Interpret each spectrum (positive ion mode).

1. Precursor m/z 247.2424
55.0548 4 C4H7+
57.0704 7 C4H9+
67.0547 15 C5H7+
69.0703 11 C5H9+
71.0859 3 C5H11+
79.0546 12 C6H7+
81.0702 26 C6H9+
83.0856 10 C6H11+
93.0701 26 C7H9+
95.0857 31 C7H11+
97.1014 5 C7H13+
107.0856 26 C8H11+
109.1013 21 C8H13+
121.1013 43 C9H13+
123.1169 9 C9H15+
124.0873 3
135.1169 39 C10H15+
137.1325 5 C10H17+
149.1327 29 C11H17+
151.1483 4 C11H19+
163.1485 20 C12H19+
165.1641 6 C12H21+
177.1640 15 C13H21+
187.1474 2
191.1788 9 C14H23+
205.1954 4 C15H25+
229.1949 2
247.2426 100 precursor
Call: Composition C18H31+; not identified further. It comes off at 6.8 min.

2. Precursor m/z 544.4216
57.0705 39 C4H9+
71.0859 29 C5H11+
85.1014 22 C6H13+
87.0443 4 C4H7O2+
89.0599 100
91.0544 4 C7H7+
93.0387 4
93.0700 4 C7H9+
112.1318 4
121.0652 52 C8H9O+
133.0860 54
147.0811 10 C10H11O+
163.0748 5 C10H11O2+
165.0916 38 C10H13O2+
177.1129 13
209.1181 9 C12H17O3+
267.9730 5
271.1543 5 C14H23O5+
289.2532 15 C20H33O+
333.2796 24
359.2059 31 C18H31O7+
366.4345 6
390.1940 5
413.2668 5
489.0946 6
527.3951 7 C30H55O7+
Call: Composition C30H58NO7+; not identified further. Likely class: Benzene and substituted derivatives. It comes off at 6.4 min.

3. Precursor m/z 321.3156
55.0548 19 C4H7+
57.0705 25 C4H9+
67.0547 20 C5H7+
69.0703 53 C5H9+
71.0859 18 C5H11+
81.0702 49 C6H9+
83.0858 53 C6H11+
85.1014 10 C6H13+
93.0701 15 C7H9+
95.0857 47 C7H11+
97.0652 6 C6H9O+
97.1014 53 C7H13+
99.0804 5 C6H11O+
107.0855 12 C8H11+
109.1014 39 C8H13+
111.1169 25 C8H15+
121.1012 25 C9H13+
123.1169 18 C9H15+
125.1324 5 C9H17+
135.1169 25 C10H15+
137.1328 8 C10H17+
149.1328 18 C11H17+
151.1483 5 C11H19+
163.1489 8 C12H19+
177.1644 6 C13H21+
191.1796 5 C14H23+
303.3050 42 C22H39+
321.3157 100 precursor
Call: Composition C22H41O+; not identified further. Likely class: Fatty Acyls. It comes off at 6.7 min.

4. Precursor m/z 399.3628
57.0705 24 C4H9+
69.0704 26 C5H9+
71.0859 21 C5H11+
81.0702 33 C6H9+
83.0858 16 C6H11+
85.1014 12 C6H13+
93.0700 12 C7H9+
95.0857 40 C7H11+
97.0650 18
97.1013 18 C7H13+
105.0701 15 C8H9+
107.0856 17 C8H11+
109.1013 24 C8H13+
119.0856 12 C9H11+
121.1013 13 C9H13+
133.1012 20 C10H13+
135.1169 16 C10H15+
145.1012 18 C11H13+
147.1168 19 C11H15+
149.1327 12 C11H17+
159.1171 45 C12H15+
161.1328 17 C12H17+
173.1328 20 C13H17+
199.1480 12 C15H19+
201.1638 12 C15H21+
213.1645 15 C16H21+
381.3524 72 C28H45+
399.3642 100 precursor
Call: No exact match. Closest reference: 7alpha-Hydroxycholesterol, CC(C)CCCC(C)C1CCC2C3C(O)C=C4CC(O)CCC4(C)C3CCC12C ([M+H-H2O]+ 385.3465), shifted by +14.0157 (+CH2). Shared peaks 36, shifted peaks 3. Ion formula C28H47O+. Probably one more CH2 (methylated form or homolog); the site is not known. It comes off at 6.7 min.

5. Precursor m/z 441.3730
69.0704 30 C5H9+
81.0702 48 C6H9+
95.0857 100 C7H11+
107.0857 38 C8H11+
109.1013 86 C8H13+
111.1170 22
119.0856 48 C9H11+
121.1014 57 C9H13+
123.1170 44 C9H15+
133.1011 28 C10H13+
135.1168 40 C10H15+
137.1327 28 C10H17+
147.1170 25 C11H15+
149.1328 34 C11H17+
159.1172 29 C12H15+
161.1328 28 C12H17+
163.1484 27 C12H19+
173.1328 27 C13H17+
175.1486 29 C13H19+
177.1638 22 C13H21+
187.1479 19 C14H19+
189.1637 18 C14H21+
191.1796 27 C14H23+
199.1486 19 C15H19+
231.2111 31 C17H27+
235.1696 19
405.3522 40 C30H45+
423.3672 36
Call: Level 3: C30H48O2 | [M+H]+ | 22-Hydoxy-2-hopen-1-one or isomer | CC12CCC3C(C)(C)C=CC(=O)C3(C)C1CCC1C3(C)CCC(C(C)(C)O)C3CCC12C. It comes off at 6.7 min.

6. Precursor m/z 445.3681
57.0705 10 C4H9+
69.0705 12 C5H9+
71.0861 9 C5H11+
81.0702 19 C6H9+
83.0858 7 C6H11+
85.1015 6 C6H13+
93.0702 8 C7H9+
95.0856 17 C7H11+
97.1017 6 C7H13+
107.0856 16 C8H11+
109.1013 25 C8H13+
119.0859 9 C9H11+
121.1015 9 C9H13+
123.1171 15 C9H15+
133.1015 11 C10H13+
135.1176 7 C10H15+
145.1018 7 C11H13+
147.1173 9 C11H15+
159.1174 11 C12H15+
161.1331 7 C12H17+
175.1492 6 C13H19+
191.1071 7 C12H15O2+
201.1633 18
219.1757 8
315.0964 7
409.3466 15 C29H45O+
427.3579 27 C29H47O2+
445.3702 100 precursor
Call: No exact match. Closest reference: Ergosterol peroxide, CC(C)C(C)C=CC(C)C1CCC2C1(C)CCC1C23C=CC2(CC(O)CCC12C)OO3 ([M+H]+ 429.3363), shifted by +16.0313 (+CH4). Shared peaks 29, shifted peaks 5. So [M+H]+ of C29H48O3. The scaffold is a hypothesis. It comes off at 6.4 min.

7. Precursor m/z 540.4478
57.0705 26 C4H9+
59.0498 2
69.0703 4 C5H9+
71.0860 29 C5H11+
73.0651 7 C4H9O+
83.0857 5 C6H11+
85.1015 19 C6H13+
87.0443 4
89.0599 100
97.1015 4
99.1169 2
107.0709 1
111.1170 4 C8H15+
117.0914 4
125.1329 1
133.0861 50
177.1123 12
197.2277 2
221.1389 2
285.2797 4
327.2013 6 C14H31O8+
329.3060 3
499.3423 2
523.4221 5 C28H59O8+
Call: Ion C28H62NO8+, likely [M+NH4]+ of C28H58O8; structure open. Likely class: Organooxygen compounds. It comes off at 6.4 min.
Structure candidates for C28H58O8 [M+NH4]+, most likely first: CCCCCCCCCCCCCCOCCOCCOCCOCCOCCOCCOCCO, p=48% | something else, p=52%

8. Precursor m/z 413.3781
57.0704 17 C4H9+
69.0703 23 C5H9+
71.0859 20 C5H11+
81.0701 43 C6H9+
83.0857 16 C6H11+
85.1013 17 C6H13+
93.0700 14 C7H9+
95.0856 40 C7H11+
97.1012 17 C7H13+
105.0699 18 C8H9+
107.0857 20 C8H11+
109.1013 24 C8H13+
121.1012 19 C9H13+
123.1169 15 C9H15+
133.1012 21 C10H13+
135.1168 32 C10H15+
145.1011 14 C11H13+
147.1168 21 C11H15+
149.1327 17 C11H17+
159.1170 50 C12H15+
161.1327 23 C12H17+
173.1327 24 C13H17+
187.1483 14 C14H19+
201.1634 15 C15H21+
213.1637 19 C16H21+
275.2743 15
395.3678 75 C29H47+
413.3798 100 precursor
Call: Level 3: related to the [M+H-H2O]+ ion of 7alpha-Hydroxycholesterol, CC(C)CCCC(C)C1CCC2C3C(O)C=C4CC(O)CCC4(C)C3CCC12C, with +C2H4 (+28.0313 Da). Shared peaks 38, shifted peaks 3. That gives C29H49O+. It comes off at 7.0 min.

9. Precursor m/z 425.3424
57.0704 57 C4H9+
69.0703 43 C5H9+
71.0859 66 C5H11+
81.0701 33 C6H9+
83.0858 28 C6H11+
85.1014 57 C6H13+
95.0856 37 C7H11+
109.1013 24 C8H13+
133.1013 27 C10H13+
135.1169 23 C10H15+
143.0855 29 C11H11+
145.1013 44 C11H13+
157.1015 32 C12H13+
159.1171 29 C12H15+
161.1327 26 C12H17+
171.1173 28 C13H15+
183.1169 31 C14H15+
185.1327 53 C14H17+
197.1326 40 C15H17+
199.1483 56 C15H19+
211.1483 29 C16H19+
213.1640 34 C16H21+
225.1641 27 C17H21+
227.1794 23 C17H23+
239.1800 62 C18H23+
285.1854 45 C19H25O2+
379.3370 61 C28H43+
425.3428 100 precursor
Call: Composition C29H45O2+; not identified further. It comes off at 6.4 min.

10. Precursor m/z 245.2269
55.0548 3 C4H7+
57.0704 5 C4H9+
67.0546 9 C5H7+
69.0704 5 C5H9+
71.0859 3 C5H11+
79.0545 6 C6H7+
81.0702 15 C6H9+
83.0857 4 C6H11+
91.0542 10 C7H7+
93.0699 9 C7H9+
95.0856 17 C7H11+
105.0700 12 C8H9+
107.0856 13 C8H11+
109.1012 10 C8H13+
119.0857 18 C9H11+
121.1013 17 C9H13+
123.1168 6 C9H15+
133.1013 28 C10H13+
135.1167 9 C10H15+
137.1327 4 C10H17+
147.1171 25 C11H15+
149.1327 10 C11H17+
161.1328 23 C12H17+
163.1481 12 C12H19+
175.1484 19 C13H19+
189.1642 12 C14H21+
203.1792 3 C15H23+
245.2268 100 precursor
Call: Composition C18H29+; not identified further. It comes off at 6.4 min.

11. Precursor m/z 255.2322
55.0548 39 C4H7+
57.0704 86 C4H9+
67.0546 29 C5H7+
69.0703 100 C5H9+
71.0859 66 C5H11+
81.0702 67 C6H9+
83.0858 100 C6H11+
85.0649 17 C5H9O+
85.1013 34 C6H13+
93.0700 34 C7H9+
95.0856 72 C7H11+
97.0649 29 C6H9O+
97.1013 82 C7H13+
107.0857 42 C8H11+
109.1013 44 C8H13+
111.0806 21 C7H11O+
111.1170 23 C8H15+
121.1013 46 C9H13+
123.1169 26 C9H15+
125.0964 28 C8H13O+
135.1170 55 C10H15+
139.1122 26 C9H15O+
149.1327 51
153.1277 24 C10H17O+
163.1483 40
167.1433 20 C11H19O+
219.2109 67 C16H27+
237.2220 35 C16H29O+
Call: Composition C16H31O2+; not identified further. Likely class: Fatty Acyls. It comes off at 6.3 min.

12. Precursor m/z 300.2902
55.0548 32 C4H7+
56.0610 5
57.0705 51 C4H9+
62.0604 10 C2H8NO+
67.0547 8 C5H7+
69.0703 87 C5H9+
71.0859 32 C5H11+
81.0703 19 C6H9+
83.0858 81 C6H11+
85.1015 21 C6H13+
93.0701 7 C7H9+
95.0856 30 C7H11+
97.0647 15 C6H9O+
97.1012 68 C7H13+
100.0758 23 C5H10NO+
107.0858 17 C8H11+
109.1017 17 C8H13+
111.0804 10 C7H11O+
111.1171 35 C8H15+
114.0919 14 C6H12NO+
121.1015 11 C9H13+
125.0964 11 C8H13O+
135.1167 16 C10H15+
149.1328 10 C11H17+
247.2432 16 C18H31+
265.2533 10 C18H33O+
282.2801 17 C18H36NO+
300.2894 100 precursor
Call: Composition C18H38NO2+; not identified further. Likely class: Fatty Acyls. It comes off at 6.4 min.

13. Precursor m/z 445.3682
57.0705 61 C4H9+
69.0704 51 C5H9+
71.0861 57 C5H11+
81.0702 86 C6H9+
83.0858 41 C6H11+
85.1016 53 C6H13+
93.0702 30 C7H9+
95.0858 100 C7H11+
97.1015 41 C7H13+
105.0697 33 C8H9+
107.0857 76 C8H11+
109.1013 69 C8H13+
121.1015 60 C9H13+
123.1171 50 C9H15+
131.0857 34 C10H11+
133.1013 44 C10H13+
135.1171 61 C10H15+
137.1328 30 C10H17+
145.1017 54 C11H13+
147.1174 35 C11H15+
149.1325 36 C11H17+
159.1174 26 C12H15+
161.1331 32 C12H17+
185.1327 31
191.1073 36 C12H15O2+
255.1760 27
343.3384 28
427.3571 94 C29H47O2+
Call: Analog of Ergosterol peroxide (CC(C)C(C)C=CC(C)C1CCC2C1(C)CCC1C23C=CC2(CC(O)CCC12C)OO3); mass difference +16.0313, +CH4. 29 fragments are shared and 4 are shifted. Ion C29H49O3+, neutral C29H48O3. Treat the relationship as a lead only. It comes off at 6.8 min.

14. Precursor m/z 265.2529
55.0548 19 C4H7+
57.0705 17 C4H9+
67.0547 20 C5H7+
69.0703 44 C5H9+
71.0859 9 C5H11+
79.0545 6 C6H7+
81.0702 36 C6H9+
83.0858 44 C6H11+
85.1014 6 C6H13+
93.0700 14 C7H9+
95.0856 46 C7H11+
97.0651 6 C6H9O+
97.1013 37 C7H13+
107.0857 13 C8H11+
109.1013 29 C8H13+
111.0806 5 C7H11O+
111.1170 16 C8H15+
121.1013 27 C9H13+
123.1169 13 C9H15+
135.1170 29 C10H15+
137.1326 6 C10H17+
149.1328 23 C11H17+
151.1483 6 C11H19+
163.1483 13 C12H19+
165.1643 5 C12H21+
177.1642 7 C13H21+
247.2424 39 C18H31+
265.2530 100 precursor
Call: Lipid FA 18:1 (C18H34O2, [M+H-H2O]+), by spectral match. (fatty acid). It comes off at 6.8 min.

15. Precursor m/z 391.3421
57.0705 27 C4H9+
69.0703 3 C5H9+
71.0859 31 C5H11+
73.0652 4 C4H9O+
83.0856 4 C6H11+
85.1015 17 C6H13+
89.0599 100
97.1014 3 C7H13+
107.0704 7 C4H11O3+
133.0861 36
149.0235 6
151.0970 4 C6H15O4+
154.2009 2
177.1124 5
195.1232 20 C8H19O5+
215.1284 2
232.7915 2
377.7111 2
Call: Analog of 3,6,9,12-Tetraoxatetracosan-1-ol (CCCCCCCCCCCCOCCOCCOCCOCCO); mass difference +28.0313, +C2H4. (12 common, 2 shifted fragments) Ion C22H47O5+, neutral C22H46O5. Suggests C2H4 more (chain two carbons longer, or two methyls). The formula is firmer than the structure. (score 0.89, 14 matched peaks). It comes off at 6.5 min.

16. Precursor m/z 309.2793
55.0548 21
57.0705 20
67.0547 33
69.0703 55
71.0859 15
81.0702 67 C6H9+
83.0858 59 C6H11+
93.0700 21 C7H9+
95.0857 64 C7H11+
97.0651 13 C6H9O+
97.1013 53 C7H13+
105.0702 18 C8H9+
107.0857 26 C8H11+
109.1014 51 C8H13+
111.1171 25 C8H15+
119.0856 25 C9H11+
121.1013 31 C9H13+
123.1169 33 C9H15+
133.1015 34 C10H13+
135.1169 31 C10H15+
137.1326 14 C10H17+
147.1171 29 C11H15+
149.1325 31 C11H17+
161.1328 31 C12H17+
163.1484 23 C12H19+
175.1482 21
245.2268 100 C18H29+
263.2373 84 C18H31O+
Call: C20H36O2, seen as [M+H]+: FA 18:2 ethyl ester. Compound class: fatty acid ester. It comes off at 6.4 min.

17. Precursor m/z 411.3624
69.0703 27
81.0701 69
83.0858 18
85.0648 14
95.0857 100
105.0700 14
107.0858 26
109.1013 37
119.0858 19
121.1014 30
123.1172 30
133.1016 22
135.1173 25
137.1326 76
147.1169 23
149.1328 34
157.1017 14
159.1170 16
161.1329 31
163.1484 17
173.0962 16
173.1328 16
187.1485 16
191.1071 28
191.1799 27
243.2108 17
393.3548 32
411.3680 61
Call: No confident match or formula. It comes off at 6.8 min.

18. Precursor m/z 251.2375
55.0549 19 C4H7+
57.0704 20 C4H9+
67.0547 22 C5H7+
69.0703 38 C5H9+
71.0860 8 C5H11+
79.0545 7 C6H7+
81.0702 36 C6H9+
83.0858 39 C6H11+
93.0701 17 C7H9+
95.0857 45 C7H11+
97.0648 6 C6H9O+
97.1014 33 C7H13+
107.0856 13 C8H11+
109.1013 24 C8H13+
111.0804 7 C7H11O+
111.1172 10 C8H15+
121.1014 29 C9H13+
123.1173 11 C9H15+
135.1169 32 C10H15+
137.1331 10 C10H17+
139.1118 6 C9H15O+
149.1328 21 C11H17+
151.1487 9 C11H19+
163.1484 11 C12H19+
169.1590 6
177.1643 7 C13H21+
233.2269 43 C17H29+
251.2374 100 precursor
Call: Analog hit: FA 18:1 | [M+H-H2O]+ | delta -14.0157 | -CH2. (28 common, 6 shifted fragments) Ion formula C17H31O+. It comes off at 6.6 min.

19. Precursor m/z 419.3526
57.0706 25 C4H9+
69.0704 20 C5H9+
71.0860 33 C5H11+
81.0702 29 C6H9+
83.0863 14 C6H11+
85.1015 23 C6H13+
89.0600 11
95.0857 33 C7H11+
97.1015 15 C7H13+
105.0701 11 C8H9+
107.0860 10 C8H11+
109.1016 23 C8H13+
111.1169 11 C8H15+
119.0859 16 C9H11+
121.1012 18 C9H13+
123.1174 17 C9H15+
133.1011 23 C10H13+
135.1174 16 C10H15+
143.0706 33 C7H11O3+
147.1169 14 C11H15+
149.1325 13 C11H17+
159.1172 16 C12H15+
187.1476 12 C14H19+
201.1644 10 C15H21+
243.1757 11
247.1690 10 C16H23O2+
291.2682 100 C20H35O+
401.3442 13
Call: Composition C27H47O3+; not identified further. It comes off at 6.5 min.

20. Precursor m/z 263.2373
57.0704 14 C4H9+
67.0547 31 C5H7+
69.0703 11 C5H9+
71.0860 12 C5H11+
79.0545 7 C6H7+
81.0702 61 C6H9+
83.0857 8 C6H11+
91.0545 9 C7H7+
93.0701 16 C7H9+
95.0857 50 C7H11+
97.0649 7 C6H9O+
105.0703 9 C8H9+
107.0858 15 C8H11+
109.1014 34 C8H13+
119.0857 17 C9H11+
121.1014 21 C9H13+
123.1169 15 C9H15+
133.1014 25 C10H13+
135.1169 17 C10H15+
137.1328 8 C10H17+
147.1172 17 C11H15+
149.1326 13 C11H17+
161.1329 17 C12H17+
163.1482 11 C12H19+
175.1478 12 C13H19+
189.1641 7 C14H21+
245.2267 54 C18H29+
263.2374 100 precursor
Call: Composition C18H31O+; not identified further. Likely class: Fatty Acyls. It comes off at 6.4 min.

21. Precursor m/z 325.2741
55.0548 6 C4H7+
57.0704 90 C4H9+
67.0547 47 C5H7+
69.0703 12 C5H9+
71.0858 10 C5H11+
79.0544 8 C6H7+
81.0702 66 C6H9+
83.0859 12 C6H11+
93.0700 15 C7H9+
95.0857 73 C7H11+
97.1011 9 C7H13+
107.0857 12 C8H11+
109.1014 62 C8H13+
119.0857 11 C9H11+
121.1013 16 C9H13+
123.1170 32 C9H15+
127.1118 64
135.1170 27 C10H15+
137.0962 8 C9H13O+
137.1326 11 C10H17+
147.1168 7 C11H15+
153.1277 14 C10H17O+
155.1430 9 C10H19O+
169.1226 100
183.1378 7 C11H19O2+
261.2214 11 C18H29O+
279.2323 83 C18H31O2+
325.2709 15 precursor
Call: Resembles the [M+H-H2O]+ spectrum of 8-hydroxy-8-(3-octyloxiran-2-yl)octanoic acid (CCCCCCCCC1OC1C(O)CCCCCCC(=O)O, m/z 297.2424); the precursor differs by +C2H4. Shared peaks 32, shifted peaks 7. That gives C20H37O3+. Reads as C2H4 more (chain two carbons longer, or two methyls). Treat the relationship as a lead only. It comes off at 6.5 min.

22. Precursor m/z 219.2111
55.0548 7 C4H7+
57.0704 5 C4H9+
67.0547 14 C5H7+
69.0703 10 C5H9+
71.0859 3 C5H11+
79.0545 13 C6H7+
81.0702 31 C6H9+
83.0858 8 C6H11+
85.1012 1
91.0545 1
93.0701 30 C7H9+
95.0857 28 C7H11+
97.1013 5 C7H13+
107.0857 33 C8H11+
109.1014 18 C8H13+
111.1169 1
121.1013 53 C9H13+
123.1170 12 C9H15+
135.1170 51 C10H15+
137.1326 10 C10H17+
149.1327 43 C11H17+
151.1481 2 C11H19+
159.1172 1
161.0965 3
163.1483 28 C12H19+
177.1640 9 C13H21+
191.1793 2 C14H23+
219.2111 100 precursor
Call: Composition C16H27+; not identified further. It comes off at 6.4 min.

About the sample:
Species: Homo sapiens
Instrument: Q Exactive
Material: skin swab
Extract: ethanol-water (1:1)
Time: day 19
Treatment: bacteriophage therapy with antibiotics
Clinical group: Staphylococcus aureus device infection
Method: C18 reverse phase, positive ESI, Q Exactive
Dataset: Bacteriophage
Tags: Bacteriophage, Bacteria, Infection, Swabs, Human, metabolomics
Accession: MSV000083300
